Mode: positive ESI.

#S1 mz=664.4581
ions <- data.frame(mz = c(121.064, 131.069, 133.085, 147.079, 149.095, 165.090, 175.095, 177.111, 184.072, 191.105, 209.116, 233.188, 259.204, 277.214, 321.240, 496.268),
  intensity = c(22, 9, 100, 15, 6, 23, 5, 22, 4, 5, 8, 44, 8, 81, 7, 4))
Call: Assigned ions: 277.214 C18H29O2+, 233.188 C16H25O+, 133.085 C6H13O3+. Likely formula C34H62O11 ([M+NH4]+, ion C34H66NO11+). (p = 0.97). RT = 12.6 min.
Chance of each structure for C34H62O11 [M+NH4]+: Oxtoxynol-10, CC(C)(C)CC(C)(C)c1ccc(OCCOCCOCCOCCOCCOCCOCCOCCOCCOCCO)cc1 47%; CCCCCCCCc1ccc(OCCOCCOCCOCCOCCOCCOCCOCCOCCOCCO)cc1 9%; CCCCCC(C)(C)c1ccc(OCCOCCOCCOCCOCCOCCOCCOCCOCCOCCO)cc1 3%; none of these 41%

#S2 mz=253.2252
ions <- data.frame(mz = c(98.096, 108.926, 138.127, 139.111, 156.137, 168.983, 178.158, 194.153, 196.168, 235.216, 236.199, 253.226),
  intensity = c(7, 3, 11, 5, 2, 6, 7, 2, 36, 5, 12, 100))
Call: Peaks explained: 236.199 C15H26NO+, 196.168 C12H22NO+, 178.158 C12H20N+, 138.127 C9H16N+. Composition C15H29N2O+; not identified further. (p = 0.99). RT = 10.7 min

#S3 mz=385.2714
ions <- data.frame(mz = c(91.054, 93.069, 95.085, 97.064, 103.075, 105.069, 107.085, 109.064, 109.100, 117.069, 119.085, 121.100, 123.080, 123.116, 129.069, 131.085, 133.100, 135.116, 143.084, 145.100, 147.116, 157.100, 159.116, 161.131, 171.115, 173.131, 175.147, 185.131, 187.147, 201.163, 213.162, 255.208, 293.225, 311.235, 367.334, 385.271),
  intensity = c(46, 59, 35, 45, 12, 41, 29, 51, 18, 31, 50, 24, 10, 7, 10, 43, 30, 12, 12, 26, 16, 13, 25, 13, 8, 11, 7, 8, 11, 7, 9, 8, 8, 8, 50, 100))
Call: Fragment formulas: 131.085 C10H11+, 119.085 C9H11+, 93.069 C7H9+, 91.054 C7H7+. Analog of FA 22:6; mass difference +56.0262, +C3H4O. So [M+H]+ of C25H36O3. The link is tentative. RT = 10.6 min

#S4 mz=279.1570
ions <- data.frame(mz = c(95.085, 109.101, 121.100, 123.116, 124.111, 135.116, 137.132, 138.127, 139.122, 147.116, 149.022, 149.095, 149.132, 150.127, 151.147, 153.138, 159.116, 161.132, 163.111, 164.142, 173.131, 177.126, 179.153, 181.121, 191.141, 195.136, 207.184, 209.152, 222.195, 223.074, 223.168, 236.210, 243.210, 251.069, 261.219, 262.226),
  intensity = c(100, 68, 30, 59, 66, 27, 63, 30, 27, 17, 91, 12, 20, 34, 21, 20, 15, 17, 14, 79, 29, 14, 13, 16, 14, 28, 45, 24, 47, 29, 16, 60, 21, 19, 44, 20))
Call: Main product ions: 149.022 C8H5O3+, 137.132 C10H17+, 123.116 C9H15+, 121.100 C9H13+, 109.101 C8H13+, 95.085 C7H11+. Composition C16H23O4+; not identified further. (p = 0.97). RT = 10.7 min

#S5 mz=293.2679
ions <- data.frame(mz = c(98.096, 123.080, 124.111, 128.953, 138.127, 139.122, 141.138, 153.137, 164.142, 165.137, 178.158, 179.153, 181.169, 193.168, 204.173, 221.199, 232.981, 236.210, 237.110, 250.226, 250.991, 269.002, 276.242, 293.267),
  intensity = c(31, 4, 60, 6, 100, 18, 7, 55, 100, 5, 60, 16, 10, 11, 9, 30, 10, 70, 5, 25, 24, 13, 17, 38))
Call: Assigned ions: 236.210 C14H26N3+, 178.158 C12H20N+, 164.142 C11H18N+, 153.137 C9H17N2+, 138.127 C9H16N+, 124.111 C8H14N+. Likely formula C17H32N4 ([M+H]+, ion C17H33N4+). (p = 0.95). RT = 11.3 min

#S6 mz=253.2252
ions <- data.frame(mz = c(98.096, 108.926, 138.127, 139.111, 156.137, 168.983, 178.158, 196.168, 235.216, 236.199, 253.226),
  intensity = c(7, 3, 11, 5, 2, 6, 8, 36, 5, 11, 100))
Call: Peaks explained: 196.168 C12H22NO+, 138.127 C9H16N+. Composition C15H29N2O+; not identified further. (p = 0.99). RT = 11.8 min

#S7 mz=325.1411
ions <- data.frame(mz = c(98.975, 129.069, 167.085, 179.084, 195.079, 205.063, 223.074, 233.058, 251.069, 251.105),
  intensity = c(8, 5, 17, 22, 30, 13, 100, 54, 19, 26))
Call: Fragments: 251.105 C17H15O2+, 223.074 C15H11O2+, 195.079 C14H11O+, 179.084 C14H11+. Likely formula C20H20O4 ([M+H]+, ion C20H21O4+). (p = 0.97). RT = 9.9 min.
Chance of each structure for C20H20O4 [M+H]+: diethyl (E)-2,3-diphenylbut-2-enedioate, CCOC(=O)C(=C(C(=O)OCC)c1ccccc1)c1ccccc1 32%; none of these 68%

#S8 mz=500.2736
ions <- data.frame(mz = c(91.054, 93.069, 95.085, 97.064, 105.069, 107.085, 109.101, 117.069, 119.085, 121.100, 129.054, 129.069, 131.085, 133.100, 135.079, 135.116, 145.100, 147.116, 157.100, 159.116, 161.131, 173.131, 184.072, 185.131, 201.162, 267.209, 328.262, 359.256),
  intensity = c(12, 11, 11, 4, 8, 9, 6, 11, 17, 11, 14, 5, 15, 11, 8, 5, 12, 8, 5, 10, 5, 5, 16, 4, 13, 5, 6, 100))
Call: Peaks explained: 359.256 C23H35O3+, 119.085 C9H11+. Composition C25H43NO7P+; not identified further. (p = 1.00). RT = 12.5 min

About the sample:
Source: Mus musculus
Material: lung
Method: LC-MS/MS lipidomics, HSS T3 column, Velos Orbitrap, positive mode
Strain: C57BL/6J
Project: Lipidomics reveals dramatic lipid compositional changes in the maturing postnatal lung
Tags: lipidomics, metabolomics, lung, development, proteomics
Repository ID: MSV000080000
